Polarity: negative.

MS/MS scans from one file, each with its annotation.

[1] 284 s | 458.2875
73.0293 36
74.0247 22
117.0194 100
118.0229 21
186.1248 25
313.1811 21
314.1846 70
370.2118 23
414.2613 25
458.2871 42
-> Ion C22H40N3O7-, likely [M-H]- of C22H41N3O7; structure open.
Assigned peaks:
- m/z 458.2871 C22H40N3O7- (precursor)
- m/z 414.2613 C20H36N3O6- (loss of C2H4O)
- m/z 370.2118 C18H30N2O6-•
- m/z 314.1846 C15H26N2O5-•
- m/z 313.1811 C20H25O3-
- m/z 186.1248 C8H16N3O2-
- m/z 117.0194 C4H5O4-
- m/z 74.0247 C2H4NO2-
- m/z 73.0293 C3H5O2-

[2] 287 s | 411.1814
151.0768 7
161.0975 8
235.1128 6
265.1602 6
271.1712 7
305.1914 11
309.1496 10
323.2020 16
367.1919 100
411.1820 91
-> Composition C24H27O6-; not identified further.
Assigned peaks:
- m/z 411.1820 C24H27O6- (precursor)
- m/z 367.1919 C23H27O4- (loss of CO2)
- m/z 323.2020 C22H27O2- (loss of C2O4)
- m/z 309.1496 C20H21O3-
- m/z 305.1914 C22H25O-
- m/z 271.1712 C18H23O2-
- m/z 265.1602 C19H21O-
- m/z 235.1128 C17H15O-
- m/z 161.0975 C11H13O-
- m/z 151.0768 C9H11O2-

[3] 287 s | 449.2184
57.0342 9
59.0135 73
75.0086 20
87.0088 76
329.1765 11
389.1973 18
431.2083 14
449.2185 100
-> Composition C24H33O8-; not identified further.
Assigned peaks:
- m/z 449.2185 C24H33O8- (precursor)
- m/z 431.2083 C24H31O7- (loss of H2O)
- m/z 389.1973 C22H29O6- (loss of C2H4O2)
- m/z 329.1765 C20H25O4-
- m/z 87.0088 C3H3O3-
- m/z 75.0086 C2H3O3-
- m/z 59.0135 C2H3O2-
- m/z 57.0342 C3H5O-

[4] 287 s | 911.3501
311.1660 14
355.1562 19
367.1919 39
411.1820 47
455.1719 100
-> Composition C50H55O16-; not identified further.
Assigned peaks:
- m/z 455.1719 C25H27O8-
- m/z 411.1820 C24H27O6-
- m/z 367.1919 C23H27O4-
- m/z 355.1562 C21H23O5-
- m/z 311.1660 C20H23O3-

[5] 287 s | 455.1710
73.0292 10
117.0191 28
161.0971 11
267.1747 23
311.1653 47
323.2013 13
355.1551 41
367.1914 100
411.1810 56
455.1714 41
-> Composition C25H27O8-; not identified further. Likely class: Furopyrans.
Assigned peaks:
- m/z 455.1714 C25H27O8- (precursor)
- m/z 411.1810 C24H27O6- (loss of CO2)
- m/z 367.1914 C23H27O4- (loss of C2O4)
- m/z 355.1551 C21H23O5-
- m/z 323.2013 C22H27O2-
- m/z 311.1653 C20H23O3-
- m/z 267.1747 C19H23O-
- m/z 161.0971 C11H13O-
- m/z 117.0191 C4H5O4-
- m/z 73.0292 C3H5O2-

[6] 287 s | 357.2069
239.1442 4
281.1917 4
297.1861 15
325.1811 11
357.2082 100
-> Composition C22H29O4-; not identified further.
Assigned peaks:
- m/z 357.2082 C22H29O4- (precursor)
- m/z 325.1811 C21H25O3- (loss of CH4O)
- m/z 297.1861 C20H25O2- (loss of C2H4O2)
- m/z 281.1917 C20H25O- (loss of C2H4O3)
- m/z 239.1442 C17H19O-

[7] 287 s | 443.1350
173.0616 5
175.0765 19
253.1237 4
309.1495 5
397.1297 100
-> Composition C23H23O9-; not identified further.
Assigned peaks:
- m/z 397.1297 C22H21O7- (loss of CH2O2)
- m/z 309.1495 C20H21O3-
- m/z 253.1237 C17H17O2-
- m/z 175.0765 C11H11O2-
- m/z 173.0616 C11H9O2-

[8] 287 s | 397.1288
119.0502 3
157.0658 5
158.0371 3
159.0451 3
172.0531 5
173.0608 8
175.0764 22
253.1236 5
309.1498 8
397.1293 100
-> Ion C22H21O7-, likely [M-H]- of C22H22O7; structure open.
Assigned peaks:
- m/z 397.1293 C22H21O7- (precursor)
- m/z 309.1498 C20H21O3- (loss of C2O4)
- m/z 253.1236 C17H17O2-
- m/z 175.0764 C11H11O2-
- m/z 173.0608 C11H9O2-
- m/z 172.0531 C11H8O2-•
- m/z 159.0451 C10H7O2-
- m/z 158.0371 C10H6O2-•
- m/z 157.0658 C11H9O-
- m/z 119.0502 C8H7O-

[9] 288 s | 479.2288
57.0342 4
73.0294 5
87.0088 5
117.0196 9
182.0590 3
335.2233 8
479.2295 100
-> Tentative composition C25H35O9-.
Assigned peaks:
- m/z 479.2295 C25H35O9- (precursor)
- m/z 335.2233 C20H31O4-
- m/z 182.0590 C9H10O4-•
- m/z 117.0196 C4H5O4-
- m/z 87.0088 C3H3O3-
- m/z 73.0294 C3H5O2-
- m/z 57.0342 C3H5O-

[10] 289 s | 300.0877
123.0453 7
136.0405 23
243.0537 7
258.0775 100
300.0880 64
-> Ion C16H14NO5-, likely [M-H]- of C16H15NO5; structure open. Likely class: Benzene and substituted derivatives.
Assigned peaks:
- m/z 300.0880 C16H14NO5- (precursor)
- m/z 258.0775 C14H12NO4- (loss of C2H2O)
- m/z 136.0405 C7H6NO2-
- m/z 123.0453 C7H7O2-

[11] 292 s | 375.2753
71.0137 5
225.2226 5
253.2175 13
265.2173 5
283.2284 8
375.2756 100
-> Composition C20H39O6-; not identified further.
Assigned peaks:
- m/z 375.2756 C20H39O6- (precursor)
- m/z 283.2284 C17H31O3- (loss of C3H8O3)
- m/z 265.2173 C17H29O2-
- m/z 253.2175 C16H29O2-
- m/z 225.2226 C15H29O-
- m/z 71.0137 C3H3O2-

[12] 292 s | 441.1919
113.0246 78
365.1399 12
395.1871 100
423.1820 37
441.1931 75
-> Composition C25H29O7-; not identified further.
Assigned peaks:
- m/z 441.1931 C25H29O7- (precursor)
- m/z 423.1820 C25H27O6- (loss of H2O)
- m/z 395.1871 C24H27O5- (loss of CH2O2)
- m/z 365.1399 C22H21O5- (loss of C3H8O2)
- m/z 113.0246 C5H5O3-

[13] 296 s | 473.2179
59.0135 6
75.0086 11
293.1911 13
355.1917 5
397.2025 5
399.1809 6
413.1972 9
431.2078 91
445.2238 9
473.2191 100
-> Composition C26H33O8-; not identified further.
Assigned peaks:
- m/z 473.2191 C26H33O8- (precursor)
- m/z 445.2238 C25H33O7- (loss of CO)
- m/z 431.2078 C24H31O7- (loss of C2H2O)
- m/z 413.1972 C24H29O6- (loss of C2H4O2)
- m/z 399.1809 C23H27O6- (loss of C3H6O2)
- m/z 397.2025 C24H29O5- (loss of C2H4O3)
- m/z 355.1917 C22H27O4-
- m/z 293.1911 C21H25O-
- m/z 75.0086 C2H3O3-
- m/z 59.0135 C2H3O2-

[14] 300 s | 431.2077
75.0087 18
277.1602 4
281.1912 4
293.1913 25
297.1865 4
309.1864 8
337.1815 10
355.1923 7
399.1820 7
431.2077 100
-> Composition C24H31O7-; not identified further.
Assigned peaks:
- m/z 431.2077 C24H31O7- (precursor)
- m/z 399.1820 C23H27O6- (loss of CH4O)
- m/z 355.1923 C22H27O4- (loss of C2H4O3)
- m/z 337.1815 C22H25O3- (loss of C2H6O4)
- m/z 309.1864 C21H25O2-
- m/z 297.1865 C20H25O2-
- m/z 293.1913 C21H25O-
- m/z 281.1912 C20H25O-
- m/z 277.1602 C20H21O-
- m/z 75.0087 C2H3O3-

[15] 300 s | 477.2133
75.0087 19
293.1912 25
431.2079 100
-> Composition C25H33O9-; not identified further.
Assigned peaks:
- m/z 431.2079 C24H31O7- (loss of CH2O2)
- m/z 293.1912 C21H25O-
- m/z 75.0087 C2H3O3-

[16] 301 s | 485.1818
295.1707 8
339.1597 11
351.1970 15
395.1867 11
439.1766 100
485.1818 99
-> Composition C26H29O9-; not identified further.
Assigned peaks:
- m/z 485.1818 C26H29O9- (precursor)
- m/z 439.1766 C25H27O7- (loss of CH2O2)
- m/z 395.1867 C24H27O5- (loss of C2H2O4)
- m/z 351.1970 C23H27O3-
- m/z 339.1597 C21H23O4-
- m/z 295.1707 C20H23O2-

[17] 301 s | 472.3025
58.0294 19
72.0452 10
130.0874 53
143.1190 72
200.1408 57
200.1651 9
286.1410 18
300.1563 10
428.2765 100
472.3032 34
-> Ion C23H42N3O7-, likely [M-H]- of C23H43N3O7; structure open. Likely class: Polypeptides.
Assigned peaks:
- m/z 472.3032 C23H42N3O7- (precursor)
- m/z 428.2765 C21H38N3O6- (loss of C2H4O)
- m/z 300.1563 C13H22N3O5-
- m/z 286.1410 C12H20N3O5-
- m/z 200.1651 C11H22NO2-
- m/z 200.1408 C9H18N3O2-
- m/z 143.1190 C7H15N2O-
- m/z 130.0874 C6H12NO2-
- m/z 72.0452 C3H6NO-
- m/z 58.0294 C2H4NO-

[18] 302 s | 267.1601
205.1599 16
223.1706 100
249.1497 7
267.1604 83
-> Ion C15H23O4-, likely [M-H]- of C15H24O4; structure open.
Assigned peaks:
- m/z 267.1604 C15H23O4- (precursor)
- m/z 249.1497 C15H21O3- (loss of H2O)
- m/z 223.1706 C14H23O2- (loss of CO2)
- m/z 205.1599 C14H21O- (loss of CH2O3)

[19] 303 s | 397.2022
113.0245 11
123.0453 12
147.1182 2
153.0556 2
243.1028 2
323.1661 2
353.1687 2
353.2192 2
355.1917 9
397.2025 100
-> Composition C24H29O5-; not identified further.
Assigned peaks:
- m/z 397.2025 C24H29O5- (precursor)
- m/z 355.1917 C22H27O4- (loss of C2H2O)
- m/z 323.1661 C21H23O3- (loss of C3H6O2)
- m/z 243.1028 C15H15O3-
- m/z 153.0556 C8H9O3-
- m/z 147.1182 C11H15-
- m/z 123.0453 C7H7O2-
- m/z 113.0245 C5H5O3-

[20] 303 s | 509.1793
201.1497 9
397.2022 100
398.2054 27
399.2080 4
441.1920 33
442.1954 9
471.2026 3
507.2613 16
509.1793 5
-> Ion C26H30NaO9-, likely [M-H+HCOONa]- of C25H30O7; structure open. This ion alone may not settle the call.
Assigned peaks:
- m/z 509.1793 C26H30NaO9- (precursor)
- m/z 441.1920 C25H29O7- (loss of CHNaO2)
- m/z 397.2022 C24H29O5-
- m/z 201.1497 C11H21O3-

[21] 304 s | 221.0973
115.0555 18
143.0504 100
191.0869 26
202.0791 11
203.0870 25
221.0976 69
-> Ion C16H13O-, likely [M-H]- of C16H14O; structure open.
Assigned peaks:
- m/z 221.0976 C16H13O- (precursor)
- m/z 203.0870 C16H11- (loss of H2O)
- m/z 202.0791 C16H10-•
- m/z 191.0869 C15H11- (loss of CH2O)
- m/z 143.0504 C10H7O- (loss of C6H6)
- m/z 115.0555 C9H7-
Candidates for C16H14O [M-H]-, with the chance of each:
- OC1=Cc2ccccc2C(c2ccccc2)C1 (in silico) 0.07
- OC1=Cc2ccccc2CC1c1ccccc1 (in silico) 0.06
- 2-benzylidene-1,3-dihydroinden-1-ol, OC1C(=Cc2ccccc2)Cc2ccccc21 0.04
- 1-phenyl-2H-naphthalen-1-ol, OC1(c2ccccc2)CC=Cc2ccccc21 0.03
- none of these 0.80

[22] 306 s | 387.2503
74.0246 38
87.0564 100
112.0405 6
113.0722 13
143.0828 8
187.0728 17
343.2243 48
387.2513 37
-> Composition C19H35N2O6-; not identified further. Likely class: Carboxylic acids and derivatives.
Assigned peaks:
- m/z 387.2513 C19H35N2O6- (precursor)
- m/z 343.2243 C17H31N2O5- (loss of C2H4O)
- m/z 187.0728 C7H11N2O4-
- m/z 143.0828 C6H11N2O2-
- m/z 113.0722 C5H9N2O-
- m/z 112.0405 C5H6NO2-
- m/z 87.0564 C3H7N2O-
- m/z 74.0246 C2H4NO2-

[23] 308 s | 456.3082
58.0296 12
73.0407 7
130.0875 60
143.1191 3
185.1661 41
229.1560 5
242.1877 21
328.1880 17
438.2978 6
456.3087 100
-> Ion C23H42N3O6-, likely [M-H]- of C23H43N3O6; structure open.
Assigned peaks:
- m/z 456.3087 C23H42N3O6- (precursor)
- m/z 438.2978 C23H40N3O5- (loss of H2O)
- m/z 328.1880 C15H26N3O5-
- m/z 242.1877 C12H24N3O2-
- m/z 229.1560 C11H21N2O3-
- m/z 185.1661 C10H21N2O-
- m/z 143.1191 C7H15N2O-
- m/z 130.0875 C6H12NO2-
- m/z 73.0407 C2H5N2O-
- m/z 58.0296 C2H4NO-

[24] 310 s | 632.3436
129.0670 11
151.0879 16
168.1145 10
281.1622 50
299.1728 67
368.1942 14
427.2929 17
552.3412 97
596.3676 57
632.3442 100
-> Ion C29H51ClN5O8-, likely [M+Cl]- of C29H51N5O8; structure open.
Assigned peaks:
- m/z 632.3442 C29H51ClN5O8- (precursor)
- m/z 596.3676 C29H50N5O8- (loss of HCl)
- m/z 427.2929 C21H39N4O5-
- m/z 368.1942 C16H26N5O5-
- m/z 299.1728 C13H23N4O4-
- m/z 281.1622 C13H21N4O3-
- m/z 168.1145 C8H14N3O-
- m/z 151.0879 C8H11N2O-
- m/z 129.0670 C5H9N2O2-

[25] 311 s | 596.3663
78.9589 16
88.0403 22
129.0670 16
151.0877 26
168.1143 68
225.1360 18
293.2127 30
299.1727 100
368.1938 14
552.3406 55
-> Ion C29H50N5O8-, likely [M-H]- of C29H51N5O8; structure open.
Assigned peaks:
- m/z 552.3406 C27H46N5O7- (loss of C2H4O)
- m/z 368.1938 C16H26N5O5-
- m/z 299.1727 C13H23N4O4-
- m/z 293.2127 C18H29O3-
- m/z 225.1360 C10H17N4O2-
- m/z 168.1143 C8H14N3O-
- m/z 151.0877 C8H11N2O-
- m/z 129.0670 C5H9N2O2-
- m/z 88.0403 C3H6NO2-

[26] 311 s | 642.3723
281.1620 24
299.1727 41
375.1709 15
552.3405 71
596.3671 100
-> Composition C30H52N5O10-; not identified further.
Assigned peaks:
- m/z 596.3671 C29H50N5O8- (loss of CH2O2)
- m/z 552.3405 C27H46N5O7- (loss of C3H6O3)
- m/z 299.1727 C13H23N4O4-
- m/z 281.1620 C13H21N4O3-

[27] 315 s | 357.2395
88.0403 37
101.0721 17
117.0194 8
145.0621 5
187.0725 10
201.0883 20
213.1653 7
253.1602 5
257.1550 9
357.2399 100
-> Composition C18H33N2O5-; not identified further. Likely class: Carboxylic acids and derivatives.
Assigned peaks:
- m/z 357.2399 C18H33N2O5- (precursor)
- m/z 257.1550 C17H21O2-
- m/z 213.1653 C16H21-
- m/z 201.0883 C8H13N2O4-
- m/z 187.0725 C7H11N2O4-
- m/z 145.0621 C5H9N2O3-
- m/z 117.0194 C4H5O4-
- m/z 101.0721 C4H9N2O-
- m/z 88.0403 C3H6NO2-

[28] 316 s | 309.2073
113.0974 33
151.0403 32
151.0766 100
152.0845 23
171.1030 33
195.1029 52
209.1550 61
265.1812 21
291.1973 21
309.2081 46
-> Ion C18H29O4-, likely [M-H]- of C18H30O4; structure open.
Assigned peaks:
- m/z 309.2081 C18H29O4- (precursor)
- m/z 291.1973 C18H27O3- (loss of H2O)
- m/z 265.1812 C16H25O3- (loss of C2H4O)
- m/z 209.1550 C13H21O2-
- m/z 195.1029 C11H15O3-
- m/z 171.1030 C9H15O3-
- m/z 152.0845 C9H12O2-•
- m/z 151.0766 C9H11O2-
- m/z 151.0403 C8H7O3-
- m/z 113.0974 C7H13O-

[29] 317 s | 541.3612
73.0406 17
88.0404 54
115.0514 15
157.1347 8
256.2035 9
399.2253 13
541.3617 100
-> Ion C27H49N4O7-, likely [M-H]- of C27H50N4O7; structure open.
Assigned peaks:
- m/z 541.3617 C27H49N4O7- (precursor)
- m/z 399.2253 C18H31N4O6-
- m/z 256.2035 C13H26N3O2-
- m/z 157.1347 C8H17N2O-
- m/z 115.0514 C4H7N2O2-
- m/z 88.0404 C3H6NO2-
- m/z 73.0406 C2H5N2O-

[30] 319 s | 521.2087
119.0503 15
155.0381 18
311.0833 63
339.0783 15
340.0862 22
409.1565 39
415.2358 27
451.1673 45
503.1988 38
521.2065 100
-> Ion C32H29N2O5-, likely [M-H]- of C32H30N2O5; structure open.
Assigned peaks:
- m/z 521.2065 C32H29N2O5- (precursor)
- m/z 503.1988 C32H27N2O4- (loss of H2O)
- m/z 451.1673 C28H23N2O4- (loss of C4H6O)
- m/z 409.1565 C26H21N2O3-
- m/z 340.0862 C21H12N2O3-•
- m/z 339.0783 C21H11N2O3-
- m/z 311.0833 C20H11N2O2-
- m/z 119.0503 C8H7O-

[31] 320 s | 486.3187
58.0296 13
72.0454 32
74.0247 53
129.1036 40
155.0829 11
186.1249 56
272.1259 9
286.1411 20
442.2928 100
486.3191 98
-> Ion C24H44N3O7-, likely [M-H]- of C24H45N3O7; structure open. Likely class: Polypeptides.
Assigned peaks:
- m/z 486.3191 C24H44N3O7- (precursor)
- m/z 442.2928 C22H40N3O6- (loss of C2H4O)
- m/z 286.1411 C12H20N3O5-
- m/z 272.1259 C11H18N3O5-
- m/z 186.1249 C8H16N3O2-
- m/z 155.0829 C7H11N2O2-
- m/z 129.1036 C6H13N2O-
- m/z 74.0247 C2H4NO2-
- m/z 72.0454 C3H6NO-
- m/z 58.0296 C2H4NO-
Candidates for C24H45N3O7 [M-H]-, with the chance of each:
- CCCCCCCCCCC(O)CC(=O)NC(C(=O)NC(C(=O)NCC(=O)O)C(C)C)C(C)O (in silico) 0.06
- CCCCCCCCCCC(O)CC(=O)NCC(=O)NC(C(=O)NC(C(=O)O)C(C)O)C(C)C (in silico) 0.05
- CCCCCCCCCCC(O)CC(=O)NC(C(=O)NC(C(=O)NCC(=O)O)C(C)O)C(C)C (in silico) 0.04
- none of these 0.85

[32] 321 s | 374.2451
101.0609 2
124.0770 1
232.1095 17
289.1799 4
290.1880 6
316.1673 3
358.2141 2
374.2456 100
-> Composition C21H32N3O3-; not identified further. Likely class: Benzene and substituted derivatives.
Assigned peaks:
- m/z 374.2456 C21H32N3O3- (precursor)
- m/z 358.2141 C20H28N3O3- (loss of CH4)
- m/z 316.1673 C17H22N3O3- (loss of C4H10)
- m/z 290.1880 C16H24N3O2- (loss of C5H8O)
- m/z 289.1799 C16H23N3O2-•
- m/z 232.1095 C12H14N3O2-
- m/z 124.0770 C7H10NO-
- m/z 101.0609 C5H9O2-

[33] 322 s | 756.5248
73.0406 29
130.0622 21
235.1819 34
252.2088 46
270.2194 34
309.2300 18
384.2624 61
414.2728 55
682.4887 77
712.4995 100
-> Composition C37H70N7O9-; not identified further.
Assigned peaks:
- m/z 712.4995 C35H66N7O8- (loss of C2H4O)
- m/z 682.4887 C34H64N7O7- (loss of C3H6O2)
- m/z 414.2728 C19H36N5O5-
- m/z 384.2624 C18H34N5O4-
- m/z 309.2300 C16H29N4O2-
- m/z 270.2194 C14H28N3O2-
- m/z 252.2088 C14H26N3O-
- m/z 235.1819 C14H23N2O-
- m/z 130.0622 C4H8N3O2-
- m/z 73.0406 C2H5N2O-

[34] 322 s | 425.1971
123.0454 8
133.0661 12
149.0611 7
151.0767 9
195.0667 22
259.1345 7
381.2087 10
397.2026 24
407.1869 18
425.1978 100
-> Ion C25H29O6-, likely [M-H]- of C25H30O6; structure open.
Assigned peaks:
- m/z 425.1978 C25H29O6- (precursor)
- m/z 407.1869 C25H27O5- (loss of H2O)
- m/z 397.2026 C24H29O5- (loss of CO)
- m/z 259.1345 C16H19O3-
- m/z 195.0667 C10H11O4-
- m/z 151.0767 C9H11O2-
- m/z 149.0611 C9H9O2-
- m/z 133.0661 C9H9O-
- m/z 123.0454 C7H7O2-
Candidates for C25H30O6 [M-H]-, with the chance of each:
- andilesin D, CC12CC34CCC5C(C)(C)OC(=O)C=CC5(C)C3CC(C)(C1=O)C41COC(=O)C1C2=O 0.07
- Emeridone D, CC12C=C3C(=O)OCC34C(C)(C1=O)C1OC3CC(=O)C(C)(C)C5CCC4(C2)C1(O)C35C 0.04
- chrodrimanin T, CC1OC(=O)c2c(O)cc3c(c2C1O)CC1C(C)(CCC2C(C)(C)C(=O)C=CC12C)O3 0.03
- none of these 0.86

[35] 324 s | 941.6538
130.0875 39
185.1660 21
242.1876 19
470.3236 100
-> Composition C48H89N6O12-; not identified further. This ion alone may not settle the call.
Assigned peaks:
- m/z 470.3236 C24H44N3O6-
- m/z 242.1876 C12H24N3O2-
- m/z 185.1660 C10H21N2O-
- m/z 130.0875 C6H12NO2-

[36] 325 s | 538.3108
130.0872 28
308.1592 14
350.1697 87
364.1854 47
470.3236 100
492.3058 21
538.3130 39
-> Composition C25H45N3NaO8-; not identified further. This ion alone may not settle the call.
Assigned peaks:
- m/z 538.3130 C25H45N3NaO8- (precursor)
- m/z 492.3058 C24H43N3NaO6- (loss of CH2O2)
- m/z 470.3236 C24H44N3O6- (loss of CHNaO2)
- m/z 364.1854 C16H27N3NaO5-
- m/z 350.1697 C15H25N3NaO5-
- m/z 308.1592 C13H23N3NaO4-
- m/z 130.0872 C6H12NO2-

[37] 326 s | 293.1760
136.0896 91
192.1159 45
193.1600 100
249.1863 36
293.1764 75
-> Ion C17H25O4-, likely [M-H]- of C17H26O4; structure open.
Assigned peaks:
- m/z 293.1764 C17H25O4- (precursor)
- m/z 249.1863 C16H25O2- (loss of CO2)
- m/z 193.1600 C13H21O-
- m/z 192.1159 C12H16O2-•
- m/z 136.0896 C9H12O-•

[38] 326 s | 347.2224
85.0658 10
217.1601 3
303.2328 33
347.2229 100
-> Ion C21H31O4-, likely [M-H]- of C21H32O4; structure open.
Assigned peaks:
- m/z 347.2229 C21H31O4- (precursor)
- m/z 303.2328 C20H31O2- (loss of CO2)
- m/z 217.1601 C15H21O-
- m/z 85.0658 C5H9O-
